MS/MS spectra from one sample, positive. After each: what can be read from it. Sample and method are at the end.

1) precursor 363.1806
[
93.070,202 (C7H9+);
95.049,179 (C6H7O+);
95.086,217 (C7H11+);
107.085,234 (C8H11+);
109.065,181 (C7H9O+);
119.086,180 (C9H11+);
121.101,183;
123.080,203;
135.080,180;
145.101,169 (C11H13+);
149.096,173 (C10H13O+);
151.075,174 (C9H11O2+);
157.101,172 (C12H13+);
161.096,174 (C11H13O+);
163.112,194 (C11H15O+);
173.096,192 (C12H13O+);
187.112,170 (C13H15O+);
257.154,231 (C17H21O2+);
271.169,180 (C18H23O2+);
281.154,213 (C19H21O2+);
285.149,245 (C18H21O3+);
299.164,385 (C19H23O3+);
303.159,188 (C18H23O4+);
317.175,319 (C19H25O4+);
327.159,323 (C20H23O4+);
345.133,240;
345.170,616 (C20H25O5+);
363.179,1000 (C20H27O6+ (precursor))
]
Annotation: Likely formula C20H26O6 ([M+H]+, ion C20H27O6+). Observed at 6.6 min.

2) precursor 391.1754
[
81.070,191 (C6H9+);
95.049,148 (C6H7O+);
95.086,148 (C7H11+);
107.085,192 (C8H11+);
109.065,144 (C7H9O+);
119.085,139 (C9H11+);
121.101,184;
123.080,150;
135.080,207;
145.101,147 (C11H13+);
149.023,1000 (C8H5O3+);
161.096,155 (C11H13O+);
173.096,148 (C12H13O+);
175.112,228 (C12H15O+);
201.090,139 (C13H13O2+);
241.122,165 (C16H17O2+);
281.154,137 (C19H21O2+);
283.169,368 (C19H23O2+);
285.148,144 (C18H21O3+);
309.148,140 (C20H21O3+);
311.164,498 (C20H23O3+);
327.159,264 (C20H23O4+);
345.170,190 (C20H25O5+);
355.154,437 (C21H23O5+);
355.192,142;
373.165,437 (C21H25O6+);
373.203,182;
391.173,775 (C21H27O7+ (precursor))
]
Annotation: Likely formula C21H26O7 ([M+H]+, ion C21H27O7+). Observed at 6.7 min.
Structure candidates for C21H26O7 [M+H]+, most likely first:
  C=C(C)C1CC2OC(O)(CC(C)=CC(=O)C=C(C)CC3OC(=O)C24OC34)C1O: 10%
  none of these: 90%

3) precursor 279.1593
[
93.070,289 (C7H9+);
95.049,369 (C6H7O+);
95.086,353 (C7H11+);
99.044,340 (C5H7O2+);
107.085,376 (C8H11+);
109.065,382 (C7H9O+);
119.085,386 (C9H11+);
131.085,304 (C10H11+);
133.101,294 (C10H13+);
145.101,426 (C11H13+);
159.117,745 (C12H15+);
161.096,278 (C11H13O+);
165.127,902 (C11H17O+);
171.117,404 (C13H15+);
173.096,372 (C12H13O+);
173.132,376 (C13H17+);
187.112,468 (C13H15O+);
189.127,819 (C13H17O+);
201.127,488 (C14H17O+);
215.107,724 (C14H15O2+);
215.143,446 (C15H19O+);
219.138,458 (C14H19O2+);
233.117,520 (C14H17O3+);
233.153,446 (C15H21O2+);
243.138,371 (C16H19O2+);
261.112,532;
261.149,736 (C16H21O3+);
279.158,1000 (C16H23O4+ (precursor))
]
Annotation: Composition C16H23O4+; not identified further. Observed at 6.6 min.

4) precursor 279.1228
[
93.070,177 (C7H9+);
95.086,134;
99.044,245;
105.070,177 (C8H9+);
107.085,173 (C8H11+);
109.065,184 (C7H9O+);
119.085,238 (C9H11+);
131.085,172 (C10H11+);
133.101,196 (C10H13+);
135.080,149;
143.085,154 (C11H11+);
145.101,249 (C11H13+);
147.080,144 (C10H11O+);
157.101,141 (C12H13+);
159.117,610 (C12H15+);
161.096,161 (C11H13O+);
171.117,355 (C13H15+);
173.096,201 (C12H13O+);
187.112,377 (C13H15O+);
189.127,1000 (C13H17O+);
215.107,743 (C14H15O2+);
219.102,135;
219.138,260;
233.117,375 (C14H17O3+);
243.101,206 (C15H15O3+);
261.112,483 (C15H17O4+);
261.148,240;
279.123,578 (C15H19O5+ (precursor))
]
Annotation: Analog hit: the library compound | CC1C(=O)OC2C1CCC1(C)C(=O)C(=O)C(O)C(C)C21 | [M+H]+ | delta -2.0157 | -H2. (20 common, 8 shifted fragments) Formula C15H18O5, [M+H]+. The formula is firmer than the structure. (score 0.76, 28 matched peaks). Observed at 6.7 min.

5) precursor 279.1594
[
93.070,35 (C7H9+);
97.065,31 (C6H9O+);
99.044,46 (C5H7O2+);
107.085,61 (C8H11+);
109.065,36 (C7H9O+);
111.080,32 (C7H11O+);
119.086,36 (C9H11+);
121.065,40 (C8H9O+);
125.060,38 (C7H9O2+);
133.101,40 (C10H13+);
135.080,38;
145.101,43 (C11H13+);
149.096,43 (C10H13O+);
153.055,231 (C8H9O3+);
159.117,47 (C12H15+);
161.096,36 (C11H13O+);
167.107,57 (C10H15O2+);
173.132,31 (C13H17+);
177.091,33 (C11H13O2+);
187.112,38 (C13H15O+);
201.127,36 (C14H17O+);
219.138,71 (C14H19O2+);
221.117,40 (C13H17O3+);
233.153,32 (C15H21O2+);
237.148,233 (C14H21O3+);
243.138,33 (C16H19O2+);
261.149,67 (C16H21O3+);
279.159,1000 (C16H23O4+ (precursor))
]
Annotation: Composition C16H23O4+; not identified further. Observed at 6.8 min.

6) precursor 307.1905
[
95.085,128 (C7H11+);
99.044,187 (C5H7O2+);
107.085,128 (C8H11+);
109.065,250 (C7H9O+);
121.065,106 (C8H9O+);
121.101,235;
123.080,137;
125.060,105 (C7H9O2+);
135.080,130;
145.101,119 (C11H13+);
147.080,109 (C10H11O+);
149.060,1000 (C9H9O2+);
149.096,192 (C10H13O+);
151.075,253 (C9H11O2+);
161.096,138 (C11H13O+);
167.070,302 (C9H11O3+);
167.107,197 (C10H15O2+);
173.096,119 (C12H13O+);
187.112,123 (C13H15O+);
189.127,276 (C13H17O+);
191.143,124 (C13H19O+);
207.138,107 (C13H19O2+);
213.127,119 (C15H17O+);
229.158,148 (C16H21O+);
271.169,336 (C18H23O2+);
289.144,139;
289.179,888 (C18H25O3+);
307.190,519 (C18H27O4+ (precursor))
]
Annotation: Composition C18H27O4+; not identified further. Observed at 6.6 min.

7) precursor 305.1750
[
85.028,546 (C4H5O2+);
107.085,196 (C8H11+);
109.065,164 (C7H9O+);
119.086,183 (C9H11+);
123.080,182;
145.101,170 (C11H13+);
151.075,517 (C9H11O2+);
161.096,226 (C11H13O+);
165.091,395 (C10H13O2+);
167.070,176 (C9H11O3+);
189.127,379 (C13H17O+);
202.123,269;
203.143,190 (C14H19O+);
207.138,704 (C13H19O2+);
221.153,255 (C14H21O2+);
227.143,173 (C16H19O+);
229.122,175 (C15H17O2+);
231.101,224 (C14H15O3+);
241.097,198;
245.154,175 (C16H21O2+);
247.133,383 (C15H19O3+);
259.169,170 (C17H23O2+);
269.153,176 (C18H21O2+);
273.059,194;
273.123,538;
287.129,223;
287.164,420 (C18H23O3+);
305.175,1000 (C18H25O4+ (precursor))
]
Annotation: Composition C18H25O4+; not identified further. Observed at 6.8 min.

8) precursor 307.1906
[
81.070,227 (C6H9+);
93.070,233 (C7H9+);
95.085,244 (C7H11+);
99.044,412 (C5H7O2+);
107.086,277 (C8H11+);
109.065,312 (C7H9O+);
109.101,247 (C8H13+);
119.086,254 (C9H11+);
121.101,246;
123.080,354;
125.060,412 (C7H9O2+);
137.096,226 (C9H13O+);
145.101,278 (C11H13+);
149.096,236 (C10H13O+);
151.075,1000 (C9H11O2+);
161.096,241 (C11H13O+);
173.096,255 (C12H13O+);
187.112,218 (C13H15O+);
189.127,427 (C13H17O+);
201.127,252 (C14H17O+);
207.138,433 (C13H19O2+);
243.138,315 (C16H19O2+);
247.132,245 (C15H19O3+);
261.149,265 (C16H21O3+);
271.169,315 (C18H23O2+);
289.144,412;
289.180,465 (C18H25O3+);
307.190,564 (C18H27O4+ (precursor))
]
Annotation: Composition C18H27O4+; not identified further. Observed at 6.7 min.

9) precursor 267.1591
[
81.070,324 (C6H9+);
93.070,360 (C7H9+);
95.086,294 (C7H11+);
101.060,334 (C5H9O2+);
105.070,339 (C8H9+);
107.086,328 (C8H11+);
109.101,292 (C8H13+);
119.085,430 (C9H11+);
121.101,498;
123.080,325;
145.101,334 (C11H13+);
147.117,312 (C11H15+);
151.075,375 (C9H11O2+);
165.091,359 (C10H13O2+);
171.117,323 (C13H15+);
183.101,359 (C10H15O3+);
189.127,567 (C13H17O+);
191.106,339 (C12H15O2+);
193.086,379 (C11H13O3+);
203.143,373 (C14H19O+);
207.138,349 (C13H19O2+);
213.127,299 (C15H17O+);
221.117,326 (C13H17O3+);
221.154,325 (C14H21O2+);
231.138,594 (C15H19O2+);
249.113,373;
249.149,1000 (C15H21O3+);
267.159,537 (C15H23O4+ (precursor))
]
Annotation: Composition C15H23O4+; not identified further. Likely class: Prenol lipids. Observed at 6.7 min.

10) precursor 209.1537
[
81.070,30;
83.049,24;
93.070,26;
95.085,21;
107.086,63 (C8H11+);
109.065,20;
109.101,1000 (C8H13+);
121.101,55;
127.112,56 (C8H15O+);
133.101,30;
135.080,35;
147.117,21;
149.096,20;
149.132,89 (C11H17+);
151.112,114 (C10H15O+);
173.132,50 (C13H17+);
191.143,138 (C13H19O+);
209.153,42 (C13H21O2+ (precursor))
]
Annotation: Composition C13H21O2+; not identified further. Observed at 6.7 min.

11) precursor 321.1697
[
93.070,156 (C7H9+);
95.049,147 (C6H7O+);
95.086,188 (C7H11+);
107.085,200 (C8H11+);
109.065,212 (C7H9O+);
109.101,243 (C8H13+);
111.044,908 (C6H7O2+);
111.080,199 (C7H11O+);
119.085,164 (C9H11+);
123.080,156;
125.060,254 (C7H9O2+);
135.080,152;
145.101,187 (C11H13+);
149.096,186 (C10H13O+);
151.075,214 (C9H11O2+);
153.055,620 (C8H9O3+);
157.101,147 (C12H13+);
159.117,159 (C12H15+);
161.096,181 (C11H13O+);
187.112,160 (C13H15O+);
215.143,153 (C15H19O+);
243.138,200 (C16H19O2+);
257.154,226 (C17H21O2+);
261.149,360 (C16H21O3+);
275.164,220 (C17H23O3+);
285.149,235 (C18H21O3+);
303.159,505 (C18H23O4+);
321.168,1000 (C18H25O5+ (precursor))
]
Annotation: Likely formula C18H24O5 ([M+H]+, ion C18H25O5+). Observed at 6.6 min.

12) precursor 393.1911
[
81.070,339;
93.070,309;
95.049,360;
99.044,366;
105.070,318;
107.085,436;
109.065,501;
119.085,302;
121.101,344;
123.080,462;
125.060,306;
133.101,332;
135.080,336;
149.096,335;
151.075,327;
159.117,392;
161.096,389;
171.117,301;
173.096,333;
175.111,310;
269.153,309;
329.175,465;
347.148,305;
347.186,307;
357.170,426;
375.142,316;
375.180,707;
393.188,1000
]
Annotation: Unassigned. Observed at 6.6 min.

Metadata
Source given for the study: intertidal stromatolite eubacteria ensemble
MS platform: Q Exactive
Run details: setting: stromatolite barrage pool; method: C18 reverse phase, positive ESI, Q Exactive; site: S6; material: pool water (dissolved organic matter); extract: methanol (100%)
Dataset: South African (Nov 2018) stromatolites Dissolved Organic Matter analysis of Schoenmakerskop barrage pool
